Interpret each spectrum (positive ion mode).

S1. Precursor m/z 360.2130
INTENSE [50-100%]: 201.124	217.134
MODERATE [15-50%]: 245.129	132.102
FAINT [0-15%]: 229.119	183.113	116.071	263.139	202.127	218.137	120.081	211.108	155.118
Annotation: Ion C16H30N3O6+, likely [M+H]+ of C16H29N3O6; structure open. tR 2.7 min.
Fragment ions: 116.071 C5H10NO2+; 120.081 C8H10N+; 132.102 C6H14NO2+; 183.113 C9H15N2O2+ (C7H15NO4 lost); 201.124 C9H17N2O3+ (C7H13NO3 lost); 211.108 C10H15N2O3+ (C6H15NO3 lost); 217.134 C13H17N2O+ (C3H13NO5 lost); 229.119 C10H17N2O4+ (C6H13NO2 lost); 245.129 C14H17N2O2+ (C2H13NO4 lost); 263.139 C14H19N2O3+ (C2H11NO3 lost)

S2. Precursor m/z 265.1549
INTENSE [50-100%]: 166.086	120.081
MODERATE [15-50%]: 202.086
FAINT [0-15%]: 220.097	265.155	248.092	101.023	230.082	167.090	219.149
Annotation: Ion C14H21N2O3+, likely [M+H]+ of C14H20N2O3; structure open. Class: Carboxylic acids and derivatives. tR 2.7 min.
Fragment ions: 101.023 C4H5O3+ (C10H16N2 lost); 120.081 C8H10N+ (C6H11NO3 lost); 166.086 C9H12NO2+ (C5H9NO lost); 202.086 C12H12NO2+ (C2H9NO lost); 219.149 C13H19N2O+ (CH2O2 lost); 220.097 C12H14NO3+ (C2H7N lost); 265.155 C14H21N2O3+ (precursor)
Structure candidates for C14H20N2O3 [M+H]+, most likely first: 0.14 Valylphenylalanine, CC(C)C(N)C(=O)NC(Cc1ccccc1)C(=O)O; 0.04 2-(5-aminopentanoylamino)-3-phenylpropanoic acid, NCCCCC(=O)NC(Cc1ccccc1)C(=O)O; 0.82 not listed

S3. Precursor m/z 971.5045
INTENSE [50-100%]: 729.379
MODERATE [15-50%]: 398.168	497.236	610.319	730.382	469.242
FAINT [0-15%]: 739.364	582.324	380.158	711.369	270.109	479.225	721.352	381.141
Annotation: Unknown. tR 2.7 min.

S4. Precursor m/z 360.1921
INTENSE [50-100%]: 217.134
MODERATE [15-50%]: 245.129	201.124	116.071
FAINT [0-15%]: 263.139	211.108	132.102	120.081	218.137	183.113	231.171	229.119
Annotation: Ion C19H26N3O4+, likely [M+H]+ of C19H25N3O4; structure open. tR 2.8 min.
Fragment ions: 116.071 C5H10NO2+; 120.081 C8H10N+; 132.102 C6H14NO2+; 183.113 C9H15N2O2+ (C10H11NO2 lost); 201.124 C9H17N2O3+ (C10H9NO lost); 211.108 C10H15N2O3+ (C9H11NO lost); 217.134 C13H17N2O+ (C6H9NO3 lost); 245.129 C14H17N2O2+ (C5H9NO2 lost); 263.139 C14H19N2O3+ (C5H7NO lost)
Structure candidates for C19H25N3O4 [M+H]+, most likely first: 0.46 Pro-Phe-Pro, O=C(NC(Cc1ccccc1)C(=O)N1CCCC1C(=O)O)C1CCCN1; 0.19 Phe-Pro-Pro, NC(Cc1ccccc1)C(=O)N1CCCC1C(=O)N1CCCC1C(=O)O; 0.35 not listed

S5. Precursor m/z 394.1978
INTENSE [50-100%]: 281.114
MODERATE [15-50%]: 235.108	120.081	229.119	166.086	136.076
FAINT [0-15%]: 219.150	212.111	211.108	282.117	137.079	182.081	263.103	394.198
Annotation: Ion C19H28N3O6+, likely [M+H]+ of C19H27N3O6; structure open. tR 2.8 min.
Fragment ions: 120.081 C8H10N+; 136.076 C8H10NO+; 166.086 C9H12NO2+; 182.081 C9H12NO3+; 211.108 C10H15N2O3+ (C9H13NO3 lost); 219.150 C13H19N2O+ (C6H9NO5 lost); 229.119 C10H17N2O4+ (C9H11NO2 lost); 235.108 C12H15N2O3+ (C7H13NO3 lost); 263.103 C13H15N2O4+ (C6H13NO2 lost); 281.114 C13H17N2O5+ (C6H11NO lost); 394.198 C19H28N3O6+ (precursor)

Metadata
Sample origin: Mucilaginibacter sp. OK098
Instrument: Q Exactive
Study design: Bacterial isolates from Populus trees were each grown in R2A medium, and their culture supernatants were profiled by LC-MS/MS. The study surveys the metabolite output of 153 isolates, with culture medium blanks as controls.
Run details: method: C18 reverse phase, positive mode, Q Exactive; material: culture supernatant; extract: methanol-water (1:1); strain: Mucilaginibacter sp. OK098; medium: R2A
Title: Populus trees 153 microbial isolates
